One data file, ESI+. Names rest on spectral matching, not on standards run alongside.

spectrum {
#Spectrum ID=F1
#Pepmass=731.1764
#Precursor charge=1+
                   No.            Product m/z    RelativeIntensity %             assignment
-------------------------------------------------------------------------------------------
                     1                163.038                   30.6              C9H7O3+
                     2                164.042                    8.9
                     3                377.083                  100.0
                     4                378.087                   19.4
}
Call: Ion formula C32H36NaO18+; adduct and structure open. (p = 1.00). tR 130 s.

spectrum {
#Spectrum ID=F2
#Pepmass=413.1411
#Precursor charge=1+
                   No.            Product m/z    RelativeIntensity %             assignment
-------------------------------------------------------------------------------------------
                     1                120.065                    4.8            C4H10NO3+
                     2                136.061                  100.0
                     3                137.062                    6.2
                     4                162.040                   72.0
                     5                163.041                    9.9
                     6                281.098                   34.9
                     7                282.102                    4.4
}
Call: N6-Threonylcarbamoyladenosine, C15H20N6O8, [M+H]+, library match (level 2). SMILES CC(O)C(NC(=O)Nc1ncnc2c1ncn2C1OC(CO)C(O)C1O)C(=O)O. tR 134 s.

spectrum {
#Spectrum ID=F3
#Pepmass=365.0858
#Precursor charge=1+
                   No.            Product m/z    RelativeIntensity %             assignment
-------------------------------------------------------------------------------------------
                     1                111.046                    4.0
                     2                112.111                    8.7
                     3                129.140                    4.7
                     4                157.048                    4.7              C7H9O4+
                     5                163.040                    5.9              C9H7O3+
                     6                165.018                   27.5              C8H5O4+
                     7                167.033                  100.0              C8H7O4+
                     8                168.037                    9.1
                     9                175.122                   34.9
                    10                176.124                    6.5
                    11                222.112                   18.6
                    12                237.161                    4.2
                    13                273.041                    6.0 C14H9O6+ loss of C3H8O3
                    14                288.062                   22.0           C15H12O6+•
                    15                293.184                    4.9
                    16                301.165                    8.9
                    17                304.163                   13.4
                    18                328.127                    4.7
                    19                363.213                   11.5
}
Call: Ion C17H17O9+, likely [M+H]+ of C17H16O9; structure open. (p = 0.90). tR 140 s.

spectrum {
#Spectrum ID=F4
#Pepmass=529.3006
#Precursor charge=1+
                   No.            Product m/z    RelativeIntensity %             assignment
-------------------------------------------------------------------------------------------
                     1                112.111                    5.4              C7H14N+
                     2                123.045                    5.4              C7H7O2+
                     3                129.139                    8.3             C7H17N2+
                     4                147.046                    5.4
                     5                156.065                    6.1            C7H10NO3+
                     6                163.038                   36.0              C9H7O3+
                     7                164.041                    6.9
                     8                165.054                    5.7              C9H9O3+
                     9                167.035                   16.4
                    10                220.096                   69.3           C12H14NO3+
                    11                221.100                   12.5
                    12                222.112                  100.0           C12H16NO3+
                    13                223.113                   12.8
                    14                224.121                    6.5
                    15                289.113                    5.2          C10H17N4O6+
                    16                291.170                   58.8          C16H23N2O3+
                    17                292.172                   13.4
                    18                293.185                   71.0          C16H25N2O3+
                    19                294.188                   12.3
                    20                317.063                    8.1
                    21                406.197                    5.1
                    22                512.183                    5.2
                    23                513.226                    4.9
                    24                515.231                    5.4
                    25                526.230                    7.5
                    26                527.236                   11.6
                    27                527.279                    6.7
                    28                529.301                   44.9 C28H41N4O6+ precursor
}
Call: Ion C28H41N4O6+, likely [M+H]+ of C28H40N4O6; structure open. (p = 0.98). tR 143 s.

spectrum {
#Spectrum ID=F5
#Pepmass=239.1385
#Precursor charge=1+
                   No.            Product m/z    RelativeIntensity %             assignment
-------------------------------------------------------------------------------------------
                     1                107.060                   46.7              C6H7N2+
                     2                119.060                   11.8              C7H7N2+
                     3                133.074                    6.1
                     4                146.085                    6.3
                     5                147.091                   14.9 C9H11N2+ loss of C3H8O3
                     6                163.038                   10.7
                     7                175.123                  100.0 C11H15N2+ loss of CH2O2 + H2O
                     8                176.127                   11.2
                     9                221.127                   52.4 C12H17N2O2+ loss of H2O
                    10                222.131                    6.5
}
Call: Ion C12H19N2O3+, likely [M+H]+ of C12H18N2O3; structure open. (p = 0.98). tR 146 s.

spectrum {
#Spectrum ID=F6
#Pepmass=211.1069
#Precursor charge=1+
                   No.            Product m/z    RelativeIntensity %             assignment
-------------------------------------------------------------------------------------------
                     1                 82.066                   22.0               C5H8N+
                     2                 87.045                   12.1              C4H7O2+
                     3                 94.065                    8.3               C6H8N+
                     4                108.044                   10.2              C6H6NO+
                     5                108.081                    6.1              C7H10N+
                     6                120.080                    4.6 C8H10N+ loss of C2H5NO3
                     7                122.096                   10.3 C8H12N+ loss of C2H3NO3
                     8                132.080                   15.4 C9H10N+ loss of CH5NO3
                     9                150.091                  100.0 C9H12NO+ loss of CH3NO2
                    10                151.093                    6.5
                    11                168.102                   16.1 C9H14NO2+ loss of HNCO
                    12                176.070                   12.7 C10H10NO2+ loss of H2O + NH3
                    13                194.079                    4.3
}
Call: Ion C10H15N2O3+, likely [M+H]+ of C10H14N2O3; structure open. (p = 1.00). tR 149 s.

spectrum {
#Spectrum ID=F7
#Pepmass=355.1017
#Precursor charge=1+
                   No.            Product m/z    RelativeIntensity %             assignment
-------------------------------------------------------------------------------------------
                     1                135.044                   15.7              C8H7O2+
                     2                145.027                   11.4              C9H5O2+
                     3                163.038                  100.0              C9H7O3+
                     4                164.042                    8.4
}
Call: [M+H]+ of Chlorogenic Acid (C16H18O9); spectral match. O=C(C=Cc1ccc(O)c(O)c1)OC1CC(O)(C(=O)O)CC(O)C1O Alternative with the same formula: Cryptochlorogenic acid (O=C(C=Cc1ccc(O)c(O)c1)OC1C(O)CC(O)(C(=O)O)CC1O). tR 153 s.

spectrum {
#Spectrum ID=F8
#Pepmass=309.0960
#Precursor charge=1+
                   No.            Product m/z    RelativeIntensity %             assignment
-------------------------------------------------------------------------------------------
                     1                117.033                    9.6               C8H5O+
                     2                135.043                   28.1              C8H7O2+
                     3                145.028                   22.3              C9H5O2+
                     4                163.038                  100.0              C9H7O3+
                     5                164.042                    7.1
                     6                251.174                    4.7
}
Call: Ion formula C15H17O7+; adduct and structure open. Likely class: Cinnamic acids and derivatives. (p = 1.00). tR 156 s.

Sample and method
Species: Solanum tuberosum
Acquired on: maXis
Preparation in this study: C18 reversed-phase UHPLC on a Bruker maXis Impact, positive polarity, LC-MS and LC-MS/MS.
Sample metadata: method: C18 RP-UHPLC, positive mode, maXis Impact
Project: Food potato 2018
Accession: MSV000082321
